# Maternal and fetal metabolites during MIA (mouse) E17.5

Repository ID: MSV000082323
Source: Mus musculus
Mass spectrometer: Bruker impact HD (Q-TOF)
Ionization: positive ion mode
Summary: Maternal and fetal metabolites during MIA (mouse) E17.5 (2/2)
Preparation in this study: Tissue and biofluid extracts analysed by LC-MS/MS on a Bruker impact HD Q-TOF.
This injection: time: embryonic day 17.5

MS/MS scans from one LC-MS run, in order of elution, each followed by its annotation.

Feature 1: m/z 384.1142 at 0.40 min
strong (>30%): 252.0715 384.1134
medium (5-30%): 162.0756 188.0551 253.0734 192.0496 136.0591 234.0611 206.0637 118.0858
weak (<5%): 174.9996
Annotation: Tentative: S-N6-succinyladenosine (C14H17N5O8, [M+H]+), O=C(O)CC(Nc1ncnc2c1ncn2C1OC(CO)C(O)C1O)C(=O)O, or a close isomer.
Peaks:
- 384.1134 precursor
- 252.0715 C9H10N5O4+
- 234.0611 C9H8N5O3+
- 206.0637 C7H12NO6+
- 188.0551 C8H6N5O+
- 136.0591 C4H10NO4+

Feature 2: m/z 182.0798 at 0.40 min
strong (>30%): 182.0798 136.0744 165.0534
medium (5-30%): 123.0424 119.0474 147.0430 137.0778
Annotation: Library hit: Tyrosine; C9H11NO3; [M+H]+; NC(Cc1ccc(O)cc1)C(=O)O.
Peaks:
- 182.0798 precursor
- 165.0534 C9H9O3+ (NH3 lost)
- 147.0430 C9H7O2+ (H2O + NH3 lost)
- 136.0744 C8H10NO+ (CH2O2 lost)
- 123.0424 C7H7O2+ (C2H5NO lost)
- 119.0474 C8H7O+ (CH5NO2 lost)

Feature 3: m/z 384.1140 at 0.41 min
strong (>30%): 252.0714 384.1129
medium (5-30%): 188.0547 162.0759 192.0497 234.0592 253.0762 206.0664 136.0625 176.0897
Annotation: Level 3: C14H17N5O8 | [M+H]+ | S-N6-succinyladenosine or isomer | O=C(O)CC(Nc1ncnc2c1ncn2C1OC(CO)C(O)C1O)C(=O)O. Compound class: Nucleosides, nucleotides, and analogues > Purine nucleosides.
Peaks:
- 384.1129 precursor
- 252.0714 C9H10N5O4+
- 206.0664 C8H8N5O2+
- 162.0759 C7H8N5+

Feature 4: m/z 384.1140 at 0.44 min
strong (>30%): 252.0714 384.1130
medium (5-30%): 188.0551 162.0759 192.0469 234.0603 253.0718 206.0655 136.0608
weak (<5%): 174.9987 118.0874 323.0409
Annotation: C14H17N5O8, [M+H]+: S-N6-succinyladenosine or an isomer (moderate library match). O=C(O)CC(Nc1ncnc2c1ncn2C1OC(CO)C(O)C1O)C(=O)O. Class: Nucleosides, nucleotides, and analogues > Purine nucleosides.
Peaks:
- 384.1130 precursor
- 252.0714 C9H10N5O4+
- 188.0551 C8H6N5O+
- 162.0759 C7H8N5+
- 136.0608 C5H6N5+

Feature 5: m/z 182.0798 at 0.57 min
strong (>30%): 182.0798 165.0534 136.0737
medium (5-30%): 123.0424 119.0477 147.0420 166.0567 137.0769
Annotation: Level 2: Tyrosine | C9H11NO3 | [M+H]+ | NC(Cc1ccc(O)cc1)C(=O)O.
Peaks:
- 182.0798 precursor
- 165.0534 C9H9O3+ (NH3 lost)
- 147.0420 C9H7O2+ (H2O + NH3 lost)
- 136.0737 C8H10NO+ (CH2O2 lost)
- 123.0424 C7H7O2+ (C2H5NO lost)
- 119.0477 C8H7O+ (CH5NO2 lost)

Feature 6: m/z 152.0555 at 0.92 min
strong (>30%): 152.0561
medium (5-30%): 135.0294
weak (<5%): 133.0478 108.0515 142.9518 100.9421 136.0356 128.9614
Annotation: The ion is C5H6N5O+. Confidence 0.96.
Peaks:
- 152.0561 precursor
- 135.0294 C5H3N4O+ (NH3 lost)

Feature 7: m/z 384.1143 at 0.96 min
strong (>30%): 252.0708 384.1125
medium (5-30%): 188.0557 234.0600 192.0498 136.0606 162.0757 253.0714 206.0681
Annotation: C14H17N5O8, seen as [M+H]+. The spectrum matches S-N6-succinyladenosine, O=C(O)CC(Nc1ncnc2c1ncn2C1OC(CO)C(O)C1O)C(=O)O (MSI level 2). Class: Nucleosides, nucleotides, and analogues > Purine nucleosides.
Peaks:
- 384.1125 precursor
- 252.0708 C9H10N5O4+ (piece *n1cnc2c(NC(CC(=O)O)C(=O)O)ncnc21)
- 206.0681 C13H8N3+
- 188.0557 C8H6N5O+
- 136.0606 C5H6N5+ protonated adenine

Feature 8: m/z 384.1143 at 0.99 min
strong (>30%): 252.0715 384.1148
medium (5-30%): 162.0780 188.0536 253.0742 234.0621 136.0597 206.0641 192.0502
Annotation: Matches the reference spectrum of S-N6-succinyladenosine. Formula C14H17N5O8, ion [M+H]+, structure O=C(O)CC(Nc1ncnc2c1ncn2C1OC(CO)C(O)C1O)C(=O)O.
Peaks:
- 384.1148 precursor
- 252.0715 C9H10N5O4+ (piece *n1cnc2c(NC(CC(=O)O)C(=O)O)ncnc21)
- 234.0621 C11H10N2O4+•
- 192.0502 C7H6N5O2+
- 188.0536 C7H10NO5+
- 162.0780 C9H10N2O+•
